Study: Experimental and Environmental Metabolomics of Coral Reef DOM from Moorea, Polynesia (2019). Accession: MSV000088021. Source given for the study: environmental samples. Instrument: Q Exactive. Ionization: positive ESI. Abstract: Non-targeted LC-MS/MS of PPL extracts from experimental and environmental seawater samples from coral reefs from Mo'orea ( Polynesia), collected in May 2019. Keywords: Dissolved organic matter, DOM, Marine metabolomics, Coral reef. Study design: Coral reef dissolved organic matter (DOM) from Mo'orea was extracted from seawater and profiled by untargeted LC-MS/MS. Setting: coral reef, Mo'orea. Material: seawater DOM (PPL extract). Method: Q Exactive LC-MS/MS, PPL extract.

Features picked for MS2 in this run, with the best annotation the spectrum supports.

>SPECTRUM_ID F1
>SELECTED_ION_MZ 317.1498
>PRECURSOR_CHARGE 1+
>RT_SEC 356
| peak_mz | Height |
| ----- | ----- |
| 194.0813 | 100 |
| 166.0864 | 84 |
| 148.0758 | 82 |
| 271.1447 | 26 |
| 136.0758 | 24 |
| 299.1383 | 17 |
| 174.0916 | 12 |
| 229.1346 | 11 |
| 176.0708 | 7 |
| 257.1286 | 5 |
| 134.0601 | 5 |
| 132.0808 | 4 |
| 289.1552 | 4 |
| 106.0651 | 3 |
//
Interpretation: Composition C17H21N2O4+; not identified further.
Peak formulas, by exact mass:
- m/z 132.0808 C9H10N+
- m/z 134.0601 C8H8NO+
- m/z 136.0758 C8H10NO+
- m/z 148.0758 C9H10NO+
- m/z 166.0864 C9H12NO2+
- m/z 174.0916 C11H12NO+
- m/z 176.0708 C10H10NO2+
- m/z 194.0813 C10H12NO3+
- m/z 229.1346 C14H17N2O+ loss of C3H4O3
- m/z 257.1286 C15H17N2O2+ loss of C2H4O2
- m/z 271.1447 C16H19N2O2+ loss of CH2O2
- m/z 299.1383 C17H19N2O3+ loss of H2O

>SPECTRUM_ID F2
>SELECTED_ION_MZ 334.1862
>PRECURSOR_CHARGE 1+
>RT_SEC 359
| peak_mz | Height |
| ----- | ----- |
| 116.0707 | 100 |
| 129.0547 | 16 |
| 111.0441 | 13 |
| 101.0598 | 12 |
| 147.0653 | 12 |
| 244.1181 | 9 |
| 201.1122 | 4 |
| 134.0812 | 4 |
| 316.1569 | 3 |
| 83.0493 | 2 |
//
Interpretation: Composition C15H28NO7+; not identified further.
Peak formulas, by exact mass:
- m/z 101.0598 C5H9O2+
- m/z 111.0441 C6H7O2+
- m/z 116.0707 C5H10NO2+
- m/z 134.0812 C5H12NO3+
- m/z 147.0653 C6H11O4+
- m/z 201.1122 C10H17O4+
- m/z 244.1181 C11H18NO5+ loss of C4H10O2

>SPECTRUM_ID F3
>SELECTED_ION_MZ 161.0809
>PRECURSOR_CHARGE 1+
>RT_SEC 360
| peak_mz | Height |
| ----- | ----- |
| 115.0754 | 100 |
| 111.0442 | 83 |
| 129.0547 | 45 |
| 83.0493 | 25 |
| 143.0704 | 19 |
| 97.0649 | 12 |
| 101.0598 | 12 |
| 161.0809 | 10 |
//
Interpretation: Composition C7H13O4+; not identified further. Possibly formed in the source.
Peak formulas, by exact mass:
- m/z 83.0493 C5H7O+ loss of C2H6O3
- m/z 97.0649 C6H9O+ loss of CH2O2 + H2O
- m/z 101.0598 C5H9O2+ loss of C2H4O2
- m/z 111.0442 C6H7O2+ loss of CH6O2
- m/z 115.0754 C6H11O2+ loss of CH2O2
- m/z 143.0704 C7H11O3+ loss of H2O
- m/z 161.0809 precursor

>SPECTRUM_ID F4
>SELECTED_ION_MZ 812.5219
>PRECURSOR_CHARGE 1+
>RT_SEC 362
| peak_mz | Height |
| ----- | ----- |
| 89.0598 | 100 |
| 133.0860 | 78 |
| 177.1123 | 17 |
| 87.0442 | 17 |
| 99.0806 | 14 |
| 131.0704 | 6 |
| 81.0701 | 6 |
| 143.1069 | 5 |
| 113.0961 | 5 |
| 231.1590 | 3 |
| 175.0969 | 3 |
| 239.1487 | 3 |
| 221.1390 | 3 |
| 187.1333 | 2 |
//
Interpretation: Ion C36H78NO18+, likely [M+NH4]+ of C36H74O18; structure open.
Ranked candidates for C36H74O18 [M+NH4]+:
- 0.30 CCC(COCCOCCOCCOCCOCCO)(COCCOCCOCCOCCOCCO)COCCOCCOCCOCCOCCO
- 0.05 CCC(COCCOCCOCCOCCO)(COCCOCCOCCOCCO)COCCOCCOCCOCCOCCOCCOCCO (in silico)
- 0.04 CCC(CO)(COCCOCCOCCOCCOCCOCCOCCO)COCCOCCOCCOCCOCCOCCOCCOCCO (in silico)
- 0.61 not listed
Peak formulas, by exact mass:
- m/z 81.0701 C6H9+
- m/z 87.0442 C4H7O2+
- m/z 89.0598 C4H9O2+
- m/z 99.0806 C6H11O+
- m/z 113.0961 C7H13O+
- m/z 131.0704 C6H11O3+
- m/z 133.0860 C6H13O3+
- m/z 143.1069 C8H15O2+
- m/z 177.1123 C8H17O4+

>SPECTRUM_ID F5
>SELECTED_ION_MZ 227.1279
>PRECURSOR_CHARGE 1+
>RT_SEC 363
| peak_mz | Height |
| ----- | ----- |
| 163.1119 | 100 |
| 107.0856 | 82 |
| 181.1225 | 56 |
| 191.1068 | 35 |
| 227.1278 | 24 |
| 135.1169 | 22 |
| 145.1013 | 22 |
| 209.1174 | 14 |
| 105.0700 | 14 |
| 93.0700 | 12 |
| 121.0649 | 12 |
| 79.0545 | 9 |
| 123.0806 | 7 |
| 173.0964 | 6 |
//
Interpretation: Composition C12H19O4+; not identified further.
Peak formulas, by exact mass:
- m/z 79.0545 C6H7+
- m/z 93.0700 C7H9+
- m/z 105.0700 C8H9+
- m/z 107.0856 C8H11+
- m/z 121.0649 C8H9O+
- m/z 123.0806 C8H11O+
- m/z 135.1169 C10H15+ loss of C2H4O4
- m/z 145.1013 C11H13+ loss of CH6O4
- m/z 163.1119 C11H15O+ loss of CH2O2 + H2O
- m/z 173.0964 C12H13O+ loss of 3 H2O
- m/z 181.1225 C11H17O2+ loss of CH2O2
- m/z 191.1068 C12H15O2+ loss of 2 H2O
- m/z 209.1174 C12H17O3+ loss of H2O
- m/z 227.1278 precursor

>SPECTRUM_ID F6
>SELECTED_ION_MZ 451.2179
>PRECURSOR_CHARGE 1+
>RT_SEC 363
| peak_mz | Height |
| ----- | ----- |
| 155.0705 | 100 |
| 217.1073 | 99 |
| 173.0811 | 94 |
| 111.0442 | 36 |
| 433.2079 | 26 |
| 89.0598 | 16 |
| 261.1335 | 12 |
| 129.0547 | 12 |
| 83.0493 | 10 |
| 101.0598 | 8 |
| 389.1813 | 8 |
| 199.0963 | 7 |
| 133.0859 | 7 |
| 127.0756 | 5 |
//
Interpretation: Ion C20H35O11+, likely [M+H]+ of C20H34O11; structure open.
Ranked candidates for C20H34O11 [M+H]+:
- 0.08 O=C(O)CCCCC(=O)OCCOCCOC(=O)CCCCC(=O)OCCOCCO (in silico)
- 0.06 O=C(CCCCC(=O)OCCOCCOC(=O)CCCCC(=O)OCCO)OCCO (in silico)
- 0.86 not listed
Peak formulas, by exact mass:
- m/z 83.0493 C5H7O+
- m/z 89.0598 C4H9O2+
- m/z 101.0598 C5H9O2+
- m/z 111.0442 C6H7O2+
- m/z 127.0756 C7H11O2+
- m/z 133.0859 C6H13O3+
- m/z 155.0705 C8H11O3+
- m/z 173.0811 C8H13O4+
- m/z 199.0963 C10H15O4+
- m/z 217.1073 C10H17O5+
- m/z 261.1335 C12H21O6+
- m/z 389.1813 C18H29O9+ loss of C2H6O2
- m/z 433.2079 C20H33O10+ loss of H2O

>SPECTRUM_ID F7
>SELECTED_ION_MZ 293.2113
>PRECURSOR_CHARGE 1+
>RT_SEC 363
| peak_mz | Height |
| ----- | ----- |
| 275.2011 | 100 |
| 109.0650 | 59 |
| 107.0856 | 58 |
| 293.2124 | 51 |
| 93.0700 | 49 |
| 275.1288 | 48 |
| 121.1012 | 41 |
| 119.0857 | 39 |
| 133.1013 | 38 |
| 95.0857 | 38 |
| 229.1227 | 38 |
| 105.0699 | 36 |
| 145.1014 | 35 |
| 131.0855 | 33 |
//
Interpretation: Composition C18H29O3+; not identified further.
Peak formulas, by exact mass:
- m/z 93.0700 C7H9+
- m/z 95.0857 C7H11+
- m/z 105.0699 C8H9+
- m/z 107.0856 C8H11+
- m/z 109.0650 C7H9O+
- m/z 119.0857 C9H11+
- m/z 121.1012 C9H13+
- m/z 131.0855 C10H11+
- m/z 133.1013 C10H13+
- m/z 145.1014 C11H13+
- m/z 275.2011 C18H27O2+ loss of H2O
- m/z 293.2124 precursor

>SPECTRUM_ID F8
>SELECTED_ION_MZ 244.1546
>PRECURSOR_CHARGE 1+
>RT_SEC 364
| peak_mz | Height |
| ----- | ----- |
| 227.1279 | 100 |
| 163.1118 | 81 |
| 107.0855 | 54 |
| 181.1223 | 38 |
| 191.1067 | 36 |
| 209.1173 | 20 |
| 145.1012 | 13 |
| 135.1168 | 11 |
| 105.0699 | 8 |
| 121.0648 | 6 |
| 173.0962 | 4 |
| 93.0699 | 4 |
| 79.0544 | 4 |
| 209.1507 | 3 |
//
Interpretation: Ion C12H22NO4+, likely [M+NH4]+ of C12H18O4; structure open.
Peak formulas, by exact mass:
- m/z 105.0699 C8H9+
- m/z 107.0855 C8H11+
- m/z 121.0648 C8H9O+
- m/z 135.1168 C10H15+
- m/z 145.1012 C11H13+ loss of CH9NO4
- m/z 163.1118 C11H15O+ loss of CH7NO3
- m/z 181.1223 C11H17O2+ loss of CH5NO2
- m/z 191.1067 C12H15O2+ loss of 2 H2O + NH3
- m/z 209.1173 C12H17O3+ loss of H2O + NH3
- m/z 227.1279 C12H19O4+ loss of NH3
